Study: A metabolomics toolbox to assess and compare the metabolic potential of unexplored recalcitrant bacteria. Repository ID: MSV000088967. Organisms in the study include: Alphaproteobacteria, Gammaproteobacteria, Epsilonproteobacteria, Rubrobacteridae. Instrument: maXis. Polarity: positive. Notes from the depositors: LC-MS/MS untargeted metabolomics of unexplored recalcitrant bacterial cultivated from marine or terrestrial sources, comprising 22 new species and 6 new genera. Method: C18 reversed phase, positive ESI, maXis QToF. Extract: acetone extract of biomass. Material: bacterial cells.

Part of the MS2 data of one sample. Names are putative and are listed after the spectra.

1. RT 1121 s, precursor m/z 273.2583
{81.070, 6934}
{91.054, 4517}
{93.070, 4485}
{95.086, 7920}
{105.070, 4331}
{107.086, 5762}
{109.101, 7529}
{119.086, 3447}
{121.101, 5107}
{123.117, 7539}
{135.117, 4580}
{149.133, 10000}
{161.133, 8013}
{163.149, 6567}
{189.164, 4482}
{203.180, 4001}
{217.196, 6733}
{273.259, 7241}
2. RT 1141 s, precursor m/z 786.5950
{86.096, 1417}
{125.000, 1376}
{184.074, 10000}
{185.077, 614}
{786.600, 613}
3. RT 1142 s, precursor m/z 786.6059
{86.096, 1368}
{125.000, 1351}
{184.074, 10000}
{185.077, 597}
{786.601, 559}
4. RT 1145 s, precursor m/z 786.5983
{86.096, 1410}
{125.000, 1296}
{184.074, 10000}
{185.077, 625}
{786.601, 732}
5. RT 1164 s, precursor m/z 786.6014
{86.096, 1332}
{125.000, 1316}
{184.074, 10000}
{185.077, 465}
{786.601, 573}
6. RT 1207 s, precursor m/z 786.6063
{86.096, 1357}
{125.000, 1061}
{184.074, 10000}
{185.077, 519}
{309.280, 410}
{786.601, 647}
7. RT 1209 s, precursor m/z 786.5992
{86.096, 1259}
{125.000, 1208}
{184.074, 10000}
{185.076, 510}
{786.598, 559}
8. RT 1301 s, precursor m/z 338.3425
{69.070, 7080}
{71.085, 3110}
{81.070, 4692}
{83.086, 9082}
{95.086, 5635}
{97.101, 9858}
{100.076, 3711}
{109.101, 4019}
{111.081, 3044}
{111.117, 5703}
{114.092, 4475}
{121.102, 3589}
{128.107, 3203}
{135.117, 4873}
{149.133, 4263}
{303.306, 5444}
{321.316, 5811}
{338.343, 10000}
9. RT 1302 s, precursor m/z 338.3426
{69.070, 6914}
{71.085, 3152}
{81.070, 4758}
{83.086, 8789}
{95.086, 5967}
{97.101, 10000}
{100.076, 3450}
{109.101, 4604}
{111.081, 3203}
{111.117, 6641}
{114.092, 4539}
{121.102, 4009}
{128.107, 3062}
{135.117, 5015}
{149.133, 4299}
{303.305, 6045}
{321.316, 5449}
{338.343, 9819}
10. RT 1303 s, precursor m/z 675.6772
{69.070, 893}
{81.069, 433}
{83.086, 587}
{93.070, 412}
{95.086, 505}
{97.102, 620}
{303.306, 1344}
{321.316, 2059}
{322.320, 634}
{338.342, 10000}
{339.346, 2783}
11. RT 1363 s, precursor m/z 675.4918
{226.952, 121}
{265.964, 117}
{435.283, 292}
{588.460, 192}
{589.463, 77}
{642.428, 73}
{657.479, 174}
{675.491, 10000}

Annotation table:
1 (273.2583): Assigned ions: 161.133 C12H17+, 149.133 C11H17+, 123.117 C9H15+, 109.101 C8H13+, 95.086 C7H11+, 81.070 C6H9+. Composition C20H33+; not identified further. Confidence 1.00.
2 (786.5950): Composition C44H85NO8P+; not identified further. Class: Glycerophospholipids.
3 (786.6059): Main product ions: 184.074 C5H15NO4P+, 125.000 C2H6O4P+, 86.096 C5H12N+. phosphatidylcholine; PC 36:2; C44H84NO8P; [M+H]+.
4 (786.5983): phosphatidylcholine; PC 36:2; C44H84NO8P; [M+H]+.
5 (786.6014): [M+H]+ of PC 36:2, C44H84NO8P (rule-based lipid annotation).
6 (786.6063): Peaks explained: 309.280 C20H37O2+, 184.074 C5H15NO4P+, 125.000 C2H6O4P+, 86.096 C5H12N+. Composition C44H85NO8P+; not identified further. Confidence 1.00.
7 (786.5992): Assigned ions: 184.074 C5H15NO4P+, 125.000 C2H6O4P+, 86.096 C5H12N+. phosphatidylcholine; PC 36:2; C44H84NO8P; [M+H]+.
8 (338.3425): Assigned ions: 97.101 C7H13+, 83.086 C6H11+, 69.070 C5H9+. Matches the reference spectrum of FA 22:1 amide: C22H43NO, ion [M+H]+.
9 (338.3426): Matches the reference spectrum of FA 22:1 amide: C22H43NO, ion [M+H]+.
10 (675.6772): Fragments: 338.342 C22H44NO+, 321.316 C22H41O+, 303.306 C22H39+, 69.070 C5H9+. Composition C44H87N2O2+; not identified further. Confidence 0.99.
11 (675.4918): C37H68N2NaO7+; most likely C37H68N2O7 as [M+Na]+. No structure assigned. Class: Carboxylic acids and derivatives. Confidence 0.94.
Structure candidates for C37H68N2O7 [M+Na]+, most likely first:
- 46% CC(C)CCCCCCCC=CCCC(=O)OC(CCCCCCCCCCCC(C)C)CC(=O)NCC(=O)NC(CO)C(=O)O
- 12% CCCCCC=CCCCCCCCC(=O)OC(CCCCCCCC)CCCCCCCC(=O)NCC(=O)NC(CO)C(=O)O
- 42% other
